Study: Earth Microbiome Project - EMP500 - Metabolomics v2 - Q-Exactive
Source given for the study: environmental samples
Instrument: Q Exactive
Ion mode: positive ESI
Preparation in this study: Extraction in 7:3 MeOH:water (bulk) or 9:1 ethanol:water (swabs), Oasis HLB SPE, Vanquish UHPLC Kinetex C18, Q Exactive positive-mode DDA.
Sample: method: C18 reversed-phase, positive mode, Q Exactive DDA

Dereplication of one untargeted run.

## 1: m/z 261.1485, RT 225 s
81.070 / 5 <C6H9+>; 86.096 / 10; 91.054 / 3; 95.085 / 4; 107.085 / 4; 109.065 / 4; 120.081 / 15; 121.065 / 9 <C8H9O+>; 125.060 / 4; 135.080 / 4; 137.060 / 100 <C8H9O2+>; 137.096 / 4; 147.080 / 4; 149.060 / 5 <C9H9O2+>; 159.080 / 4; 161.060 / 14 <C10H9O2+>; 163.075 / 8 <C10H11O2+>; 177.091 / 3; 187.075 / 6 <C12H11O2+>; 201.054 / 6; 201.091 / 10 <C13H13O2+>; 201.127 / 6 <C14H17O+>; 205.085 / 9 <C12H13O3+>; 215.107 / 9 <C14H15O2+>; 215.143 / 3; 243.101 / 11; 243.138 / 8 <C16H19O2+>; 261.148 / 29 <C16H21O3+ (precursor)>
Call: The ion is best explained as C16H21O3+.

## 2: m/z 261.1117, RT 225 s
86.096 / 14; 93.070 / 5 <C7H9+>; 109.065 / 5 <C7H9O+>; 120.081 / 15; 121.065 / 9 <C8H9O+>; 131.085 / 5 <C10H11+>; 137.060 / 100 <C8H9O2+>; 147.080 / 8 <C10H11O+>; 149.059 / 7 <C9H9O2+>; 159.080 / 5 <C11H11O+>; 161.059 / 16 <C10H9O2+>; 163.075 / 7 <C10H11O2+>; 173.096 / 5 <C12H13O+>; 187.075 / 5 <C12H11O2+>; 187.111 / 7 <C13H15O+>; 197.096 / 5 <C14H13O+>; 201.054 / 7 <C12H9O3+>; 201.091 / 22 <C13H13O2+>; 205.086 / 9 <C12H13O3+>; 215.070 / 8 <C13H11O3+>; 215.106 / 16 <C14H15O2+>; 215.142 / 6; 217.086 / 8 <C13H13O3+>; 219.065 / 5 <C12H11O4+>; 243.065 / 7; 243.101 / 21 <C15H15O3+>; 243.139 / 9; 261.111 / 62 <C15H17O4+ (precursor)>
Call: Level 4: C15H17O4+.

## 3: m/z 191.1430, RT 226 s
67.054 / 10 <C5H7+>; 69.034 / 6; 71.049 / 15; 81.070 / 7 <C6H9+>; 85.065 / 9 <C5H9O+>; 91.054 / 7 <C7H7+>; 93.070 / 8 <C7H9+>; 95.049 / 5 <C6H7O+>; 95.085 / 7 <C7H11+>; 97.065 / 7 <C6H9O+>; 105.070 / 15 <C8H9+>; 107.085 / 49 <C8H11+>; 109.065 / 4 <C7H9O+>; 109.101 / 47 <C8H13+>; 119.085 / 9 <C9H11+>; 121.065 / 7 <C8H9O+>; 121.101 / 31; 123.080 / 7 <C8H11O+>; 131.085 / 29 <C10H11+>; 133.101 / 39; 135.080 / 16 <C9H11O+>; 145.101 / 12 <C11H13+>; 147.117 / 20 <C11H15+>; 149.096 / 7 <C10H13O+>; 149.132 / 18 <C11H17+>; 158.109 / 7; 173.132 / 48 <C13H17+>; 191.143 / 100 <C13H19O+ (precursor)>
Call: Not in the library, but it fragments like b-Caryophyllene oxide (C=C1CCC2OC2(C)CCC2C1CC2(C)C) offset by -30.0470 = -C2H6. Ion C13H19O+, neutral C13H18O. Treat the relationship as a lead only.
